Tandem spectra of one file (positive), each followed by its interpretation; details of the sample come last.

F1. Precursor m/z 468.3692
strong (>30%): 379.2998 [C27H39O+ (loss of H11NO4)] 397.3099 [C27H41O2+ (loss of H9NO3)] 415.3205 [C27H43O3+ (loss of 2 H2O + NH3)]
medium (5-30%): 81.0704 [C6H9+] 95.0860 [C7H11+] 107.0857 [C8H11+] 109.1016 [C8H13+] 121.1016 [C9H13+] 127.1117 [C8H15O+] 135.1170 [C10H15+] 145.1009 [C11H13+] 147.1167 [C11H15+] 159.1173 [C12H15+] 163.1484 [C12H19+] 171.1170 [C13H15+] 197.1326 [C15H17+] 199.1473 [C15H19+] 213.1635 [C16H21+] 225.1626 [C17H21+] 231.1740 [C16H23O+] 251.1793 [C19H23+] 253.1951 [C19H25+] 269.1891 271.2059 279.2104 281.2259 291.2104 297.2218 304.3568 305.2251 307.2414 309.2207 323.2370 325.2535 345.2425 361.2894
Call: Likely formula C27H46O5 ([M+NH4]+, ion C27H50NO5+). Observed at 333 s.

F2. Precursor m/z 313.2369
strong (>30%): 81.0704 [C6H9+] 95.0860 [C7H11+] 109.1015 [C8H13+] 121.1013 [C9H13+] 155.1065 [C9H15O2+] 173.1172 [C9H17O3+] 248.9002 266.9106 277.2161 [C18H29O2+ (loss of 2 H2O)]
medium (5-30%): 79.0548 [C6H7+] 83.0862 [C6H11+] 84.9602 93.0704 [C7H9+] 97.0652 [C6H9O+] 97.1016 [C7H13+] 99.0809 [C6H11O+] 101.0601 [C5H9O2+] 105.0701 [C8H9+] 107.0859 [C8H11+] 111.0809 [C7H11O+] 119.0856 [C9H11+] 123.0806 [C8H11O+] 123.1168 [C9H15+] 125.0962 [C8H13O+] 133.1015 [C10H13+] 135.1165 [C10H15+] 137.0958 [C9H13O+] 139.1118 [C9H15O+] 147.1169 [C11H15+] 149.1325 [C11H17+] 174.8999 180.0055 192.9108 220.9046 268.1335 295.2272 [C18H31O3+ (loss of H2O)]
Call: The ion is C18H33O4+. Observed at 341 s.

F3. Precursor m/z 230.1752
strong (>30%): 137.0960 [C9H13O+ (loss of C3H11NO2)] 177.1273 [C12H17O+ (loss of 2 H2O + NH3)] 195.1379 [C12H19O2+ (loss of H2O + NH3)]
medium (5-30%): 109.1015 [C8H13+] 111.0806 [C7H11O+] 113.0599 [C6H9O2+] 118.0864 119.0856 [C9H11+] 121.1013 [C9H13+] 149.1324 [C11H17+ (loss of CH7NO3)] 213.1483 [C12H21O3+ (loss of NH3)]
weak (<5%): 83.0861 85.0653 95.0496 [C6H7O+] 105.0702 107.0857 135.1168 [C10H15+ (loss of C2H9NO3)] 153.1274 155.1065 158.0600 159.1168 [C12H15+ (loss of H9NO3)] 167.1429
Call: The ion is C12H24NO3+. Class: Lactones. Observed at 306 s.

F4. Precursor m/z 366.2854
strong (>30%): 99.0809 [C6H11O+] 157.1223 [C9H17O2+] 349.2581 [C18H37O6+ (loss of NH3)]
medium (5-30%): 81.0704 [C6H9+] 101.0964 [C6H13O+] 115.0756 [C6H11O2+] 117.0912 [C6H13O2+] 175.1339 [C9H19O3+] 215.1648
weak (<5%): 90.9773 91.0548 97.0652 [C6H9O+] 109.1017 233.1756 [C12H25O4+] 349.2102
Call: Likely formula C18H36O6 ([M+NH4]+, ion C18H40NO6+). Observed at 351 s.
Ranked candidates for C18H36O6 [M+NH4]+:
C=CCOCC(C)OCC(C)OCC(C)OCC(C)OCC(C)O: 0.17
CC1COC(C)COC(C)COC(C)COC(C)COC(C)CO1: 0.11
1,5,9,13,17,21-hexaoxacyclotetracosane, C1COCCCOCCCOCCCOCCCOCCCOC1: 0.07
C=CCOC(C)COC(C)COC(C)COC(C)COC(C)CO: 0.04
not listed: 0.61

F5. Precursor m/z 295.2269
strong (>30%): 90.9772 95.0860 [C7H11+] 99.0809 [C6H11O+] 105.0702 [C8H9+] 107.0859 [C8H11+] 109.1016 [C8H13+] 138.0913 149.1327 [C11H17+] 277.2157 [C18H29O2+ (loss of H2O)] 295.2260 [precursor]
medium (5-30%): 79.0547 [C6H7+] 81.0704 [C6H9+] 83.0859 [C6H11+] 93.0704 [C7H9+] 95.0496 [C6H7O+] 97.1015 [C7H13+] 106.0734 111.0807 [C7H11O+] 119.0857 [C9H11+] 121.0651 [C8H9O+] 121.1013 [C9H13+] 123.0807 [C8H11O+] 125.0962 [C8H13O+] 133.1013 [C10H13+] 135.1169 [C10H15+] 137.0961 [C9H13O+] 149.0958 [C10H13O+] 151.1119 [C10H15O+] 158.9642 161.1329 [C12H17+] 163.0754 163.1113 [C11H15O+] 179.1068 [C11H15O2+] 250.1796 259.2059 [C18H27O+ (loss of 2 H2O)] 277.1802
Call: The ion is C18H31O3+. Observed at 354 s.

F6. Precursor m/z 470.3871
strong (>30%): 381.3151 [C27H41O+ (loss of H11NO4)] 399.3255 [C27H43O2+ (loss of H9NO3)] 417.3368 [C27H45O3+ (loss of 2 H2O + NH3)]
medium (5-30%): 81.0704 [C6H9+] 95.0859 [C7H11+] 109.1015 [C8H13+] 119.0858 [C9H11+] 121.1014 [C9H13+] 127.1120 [C8H15O+] 135.1168 [C10H15+] 145.1014 [C11H13+] 147.1167 [C11H15+] 159.1166 [C12H15+] 161.1323 [C12H17+] 173.1325 [C13H17+] 213.1636 [C16H21+] 227.1799 [C17H23+] 253.1950 [C19H25+] 255.2106 [C19H27+] 281.2262 363.3047
weak (<5%): 93.0703 [C7H9+] 105.0701 [C8H9+] 107.0857 [C8H11+] 123.1170 [C9H15+] 131.0856 133.1013 [C10H13+] 149.1324 171.1172 [C13H15+] 199.1483 [C15H19+] 201.1638 [C15H21+] 215.1789 271.2050 355.2625 356.2657 402.2856
Call: Likely formula C27H48O5 ([M+NH4]+, ion C27H52NO5+). Class: Steroids and steroid derivatives. Observed at 363 s.
Ranked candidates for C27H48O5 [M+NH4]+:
5beta-Bufol, CC(CCCC(C)(O)CO)C1CCC2C3C(O)CC4CC(O)CCC4(C)C3CC(O)C12C: 0.14
5b-Cholestane-3a,7a,12a,24,25-pentol, CC(CCC(O)C(C)(C)O)C1CCC2C3C(O)CC4CC(O)CCC4(C)C3CC(O)C12C: 0.08
5b-Cholestane-3a,7a,12a,23R,25-pentol, CC(CC(O)CC(C)(C)O)C1CCC2C3C(O)CC4CC(O)CCC4(C)C3CC(O)C12C: 0.05
5beta-cholestane-3alpha,7alpha,12alpha,24,26-pentol, CC(CO)C(O)CCC(C)C1CCC2C3C(O)CC4CC(O)CCC4(C)C3CC(O)C12C: 0.04
not listed: 0.69

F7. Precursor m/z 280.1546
strong (>30%): 150.0913 [C9H12NO+] 178.0862 [C10H12NO2+]
medium (5-30%): 107.0495 [C7H7O+] 133.0648 [C9H9O+] 135.0804 [C9H11O+] 151.0752 [C9H11O2+]
weak (<5%): 90.9772 105.0701 [C8H9+] 121.0648 123.0442 [C7H7O2+] 160.0755 179.0709 179.1066 [C11H15O2+] 196.0651 207.1375 235.1328 252.1592
Call: The ion is C15H22NO4+. Observed at 307 s.

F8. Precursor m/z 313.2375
strong (>30%): 99.0808 [C6H11O+] 141.1273 277.2159 [C18H29O2+ (loss of 2 H2O)] 295.2265 [C18H31O3+ (loss of H2O)]
medium (5-30%): 79.0548 [C6H7+] 81.0704 [C6H9+] 83.0861 [C6H11+] 85.0653 91.0547 93.0703 [C7H9+] 95.0860 [C7H11+] 97.0651 [C6H9O+] 97.1016 [C7H13+] 105.0702 [C8H9+] 107.0859 [C8H11+] 109.1014 [C8H13+] 119.0858 [C9H11+] 121.1014 [C9H13+] 125.0962 [C8H13O+] 127.1119 [C8H15O+] 133.1012 [C10H13+] 135.1168 [C10H15+] 145.1011 [C11H13+] 149.1324 [C11H17+] 151.1116 [C10H15O+] 153.1271 [C10H17O+] 161.1323 [C12H17+] 163.1116 [C11H15O+] 165.1273 [C11H17O+] 169.1221 [C10H17O2+] 179.1429 [C12H19O+] 248.9005 259.2056 [C18H27O+ (loss of 3 H2O)] 313.2358 [precursor]
weak (<5%): 123.1169 [C9H15+] 241.1948
Call: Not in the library, but it fragments like FA 18:2;O offset by +15.9949 = +O. Likely C18H32O4, observed as [M+H]+. Probably an extra oxygen (hydroxylated or oxidized form); the site is not known. The formula is firmer than the structure. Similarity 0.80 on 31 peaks. Observed at 352 s.

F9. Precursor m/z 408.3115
strong (>30%): 319.2417 [C24H31+ (loss of H11NO4)] 337.2522 [C24H33O+ (loss of H9NO3)] 354.2788 [C24H36NO+ (loss of 3 H2O)]
medium (5-30%): 100.0761 [C5H10NO+] 159.1168 [C12H15+] 199.1480 [C15H19+] 209.1323 [C16H17+] 211.1479 [C16H19+] 213.1637 [C16H21+] 225.1636 227.1431 227.1782 372.2895 [C24H38NO2+ (loss of 2 H2O)]
weak (<5%): 95.0859 107.0859 [C8H11+] 119.0857 [C9H11+] 131.0855 [C10H11+] 133.1012 [C10H13+] 145.1012 [C11H13+] 147.1166 [C11H15+] 157.1012 [C12H13+] 171.1168 [C13H15+] 183.1170 [C14H15+] 185.1321 [C14H17+] 187.1481 197.1323 [C15H17+] 201.1631 [C15H21+] 223.1481 [C17H19+] 229.1588 239.1792 241.1587 241.1947 293.2259 [C22H29+] 295.2053 [C21H27O+] 295.2420 [C22H31+] 309.2580 [C23H33+ (loss of CH9NO4)]
Call: Level 3: related to the [M+H]+ ion of glycocholic acid, CC(CCC(=O)NCC(=O)O)C1CCC2C3C(O)CC4CC(O)CCC4(C)C3CC(O)C12C, with -C2H2O2 (-58.0055 Da). Ion C24H42NO4+, neutral C24H41NO4. The scaffold is a hypothesis. Observed at 332 s.

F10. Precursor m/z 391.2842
strong (>30%): 355.2629 [C24H35O2+ (loss of 2 H2O)]
medium (5-30%): 81.0704 [C6H9+] 95.0859 [C7H11+] 107.0859 [C8H11+] 119.0857 [C9H11+] 133.1012 [C10H13+] 145.1011 [C11H13+] 147.1168 [C11H15+] 149.0234 [C8H5O3+] 159.1167 [C12H15+] 161.1324 [C12H17+] 185.1319 [C14H17+] 199.1482 [C15H19+] 213.1636 [C16H21+] 227.1786 [C17H23+] 245.1533 [C16H21O2+] 319.2417 [C24H31+ (loss of H8O4)] 337.2522 [C24H33O+ (loss of 3 H2O)] 373.2737 [C24H37O3+ (loss of H2O)]
weak (<5%): 93.0703 [C7H9+] 105.0702 [C8H9+] 109.1014 [C8H13+] 121.1013 [C9H13+] 131.0855 [C10H11+] 135.1168 [C10H15+] 149.1326 [C11H17+] 157.1015 [C12H13+] 171.1172 [C13H15+] 173.1327 [C13H17+] 201.1639 [C15H21+] 207.1375 [C13H19O2+] 209.1329 [C16H17+] 227.1430 241.1949 [C18H25+] 247.1684 [C16H23O2+] 259.1691 [C17H23O2+]
Call: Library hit: cholic acid; C24H40O5; [M+H-H2O]+; CC(CCC(=O)O)C1CCC2C3C(O)CC4CC(O)CCC4(C)C3CC(O)C12C. Alternative with the same formula: 1,3,12-Trihydroxycholan-24-oic acid (CC(CCC(=O)O)C1CCC2C3CCC4CC(O)CC(O)C4(C)C3CC(O)C12C). (Lipids and lipid-like molecules > Steroids and steroid derivatives). Observed at 358 s.

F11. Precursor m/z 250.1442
strong (>30%): 121.0650 [C8H9O+] 194.1175 [C11H16NO2+ (loss of C3H4O)] 250.1438 [precursor]
medium (5-30%): 138.0912 [C8H12NO+] 177.0910 [C11H13O2+ (loss of C3H7NO)] 208.9440 226.9542
weak (<5%): 120.0810 [C8H10N+] 166.0855 185.9277 203.9382
Call: The ion is C14H20NO3+. Observed at 304 s.

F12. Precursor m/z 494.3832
strong (>30%): 104.1073 [C5H14NO+] 440.3525 [C29H46NO2+ (loss of 3 H2O)] 458.3634 [C29H48NO3+ (loss of 2 H2O)]
medium (5-30%): 76.0957 86.0967 [C5H12N+] 87.0809 [C5H11O+] 159.1171 [C12H15+] 186.1488 [C10H20NO2+] 199.1485 [C15H19+] 209.1309 211.1473 [C16H19+] 213.1644 [C16H21+] 304.3647 319.2415 337.2520 476.3730 [C29H50NO4+ (loss of H2O)]
weak (<5%): 76.0992 81.0701 93.0702 95.0861 [C7H11+] 99.0807 105.0699 [C8H9+] 131.0856 [C10H11+] 145.1016 [C11H13+] 162.0011 171.1169 [C13H15+] 173.1318 [C13H17+] 184.8400 187.1480 [C14H19+] 204.7733 227.1434 [C16H19O+] 227.1804 [C17H23+] 241.1966 295.2419 453.6870
Call: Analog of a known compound (CC(CCC(=O)OC1CCNCC1)C1CCC2C3C(O)CC4CC(O)CCC4(C)C3CC(O)C12C); mass difference +2.0157, +H2. Likely C29H51NO5, observed as [M+H]+. Reads as two more hydrogens (a reduced form). The formula is firmer than the structure. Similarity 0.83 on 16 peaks. Observed at 341 s.

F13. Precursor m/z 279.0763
strong (>30%): 233.0706 [C15H9N2O+ (loss of CH2O2)] 251.0812 [C15H11N2O2+ (loss of CO)] 279.0759 [precursor]
medium (5-30%): 205.0758 [C14H9N2+ (loss of C2H2O3)]
weak (<5%): 113.9643 149.0239 213.9227 214.9227 232.9331 238.0524 256.0629
Call: Likely formula C16H10N2O3 ([M+H]+, ion C16H11N2O3+). Observed at 341 s.
Ranked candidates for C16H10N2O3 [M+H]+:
1-(furan-3-yl)-9H-pyrido[3,4-b]indole-3-carboxylic acid, O=C(O)c1cc2c([nH]c3ccccc32)c(-c2ccoc2)n1: 0.24
Dehydroxymethylflazine, O=C(O)c1cc2c([nH]c3ccccc32)c(-c2ccco2)n1: 0.23
O=C(O)C(=O)c1c[nH]c2c1ccc1c3ccccc3[nH]c12: 0.04
11-oxo-5,10-dihydroindolo[3,2-b]quinoline-9-carboxylic acid, O=C(O)c1cccc2c1[nH]c1c(=O)c3ccccc3[nH]c12: 0.03
not listed: 0.46

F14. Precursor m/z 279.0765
strong (>30%): 233.0708 [C15H9N2O+ (loss of CH2O2)] 251.0813 [C15H11N2O2+ (loss of CO)] 279.0758 [precursor]
medium (5-30%): 205.0758 [C14H9N2+ (loss of C2H2O3)]
weak (<5%): 90.9769 95.0859 149.0233 213.9220 214.9228 253.8802
Call: Likely formula C16H10N2O3 ([M+H]+, ion C16H11N2O3+). Observed at 335 s.
Ranked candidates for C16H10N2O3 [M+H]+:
1-(furan-3-yl)-9H-pyrido[3,4-b]indole-3-carboxylic acid, O=C(O)c1cc2c([nH]c3ccccc32)c(-c2ccoc2)n1: 0.24
Dehydroxymethylflazine, O=C(O)c1cc2c([nH]c3ccccc32)c(-c2ccco2)n1: 0.23
O=C(O)C(=O)c1c[nH]c2c1ccc1c3ccccc3[nH]c12: 0.04
11-oxo-5,10-dihydroindolo[3,2-b]quinoline-9-carboxylic acid, O=C(O)c1cccc2c1[nH]c1c(=O)c3ccccc3[nH]c12: 0.03
not listed: 0.46

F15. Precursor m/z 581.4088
strong (>30%): 255.2107 [C19H27+] 383.3305 [C27H43O+] 401.3413 [C27H45O2+]
medium (5-30%): 76.0932 81.0705 [C6H9+] 83.0859 [C6H11+] 85.0289 [C4H5O2+] 85.0655 [C5H9O+] 95.0858 [C7H11+] 105.0699 [C8H9+] 107.0859 [C8H11+] 109.1016 [C8H13+] 113.0969 [C7H13O+] 121.1013 [C9H13+] 131.0860 [C10H11+] 133.1011 [C10H13+] 135.1168 [C10H15+] 145.1010 [C11H13+] 147.1163 [C11H15+] 149.1323 [C11H17+] 151.1114 [C10H15O+] 159.1171 [C12H15+] 161.1323 [C12H17+] 171.1168 [C13H15+] 173.1325 [C13H17+] 185.1319 [C14H17+] 187.1470 213.1631 [C16H21+] 241.1953 [C18H25+] 253.1945 [C19H25+] 259.2060 [C18H27O+] 273.2213 [C19H29O+] 304.3405 304.3689 365.3199 383.2848
Call: The ion is C33H57O8+. Class: Steroids and steroid derivatives. Observed at 357 s.

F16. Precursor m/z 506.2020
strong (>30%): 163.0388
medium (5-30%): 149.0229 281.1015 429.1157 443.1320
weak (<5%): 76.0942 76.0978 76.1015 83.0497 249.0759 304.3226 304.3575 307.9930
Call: No confident match or formula. Observed at 338 s.

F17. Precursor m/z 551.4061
strong (>30%): 84.0813 [C5H10N+] 161.1286 [C7H17N2O2+] 497.3734 [C31H49N2O3+ (loss of 3 H2O)] 515.3847 [C31H51N2O4+ (loss of 2 H2O)]
medium (5-30%): 86.0971 [C5H12N+] 102.0917 [C5H12NO+] 199.1476 [C15H19+] 209.1323 [C16H17+] 213.1639 [C16H21+] 227.1433 [C16H19O+] 243.1702 [C12H23N2O3+] 319.2421 337.2527 455.3630 [C29H47N2O2+ (loss of C2H8O4)] 533.3945 [C31H53N2O5+ (loss of H2O)] 551.4035 [precursor]
weak (<5%): 80.9806 87.0444 100.0762 107.0856 111.8553 137.0965 159.1170 164.0425 193.8987 201.1604 207.0680 211.0858 223.1467 227.1802 229.1588 295.2052 394.2756 395.9674 437.3535 [C29H45N2O+] 483.1324
Call: Likely formula C31H54N2O6 ([M+H]+, ion C31H55N2O6+). Class: Steroids and steroid derivatives. Observed at 343 s.
Ranked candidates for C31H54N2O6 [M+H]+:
Murecholamide, CC(=O)N(O)CCCCCNC(=O)CCC(C)C1CCC2C3C(O)CC4CC(O)CCC4(C)C3CC(O)C12C: 0.44
not listed: 0.56

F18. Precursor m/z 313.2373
strong (>30%): 99.0809 [C6H11O+] 120.0446 141.1272 [C9H17O+] 277.2161 [C18H29O2+ (loss of 2 H2O)] 295.2267 [C18H31O3+ (loss of H2O)]
medium (5-30%): 81.0705 [C6H9+] 83.0860 [C6H11+] 91.0548 [C7H7+] 93.0703 [C7H9+] 95.0860 [C7H11+] 105.0701 [C8H9+] 107.0858 [C8H11+] 109.1017 [C8H13+] 111.0807 [C7H11O+] 119.0858 [C9H11+] 121.1014 [C9H13+] 123.0807 [C8H11O+] 123.1171 [C9H15+] 125.0965 [C8H13O+] 127.1118 [C8H15O+] 133.1014 [C10H13+] 135.1169 [C10H15+] 137.0961 [C9H13O+] 145.1014 [C11H13+] 147.1167 [C11H15+] 149.1323 [C11H17+] 151.1120 [C10H15O+] 153.1279 [C10H17O+] 161.1326 [C12H17+] 163.1116 [C11H15O+] 169.1222 [C10H17O2+] 179.1429 [C12H19O+] 248.9005 259.2056 [C18H27O+ (loss of 3 H2O)] 266.9106 268.2634
Call: The ion is C18H33O4+. Observed at 359 s.

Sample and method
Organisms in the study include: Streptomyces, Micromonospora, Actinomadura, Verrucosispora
Instrument: Q Exactive
Run details: strain: PTE-029; method: Q Exactive, C18, positive mode; medium: medium A1; time: 7 days; extract: ethyl acetate; material: bacterial culture crude extract
Dataset: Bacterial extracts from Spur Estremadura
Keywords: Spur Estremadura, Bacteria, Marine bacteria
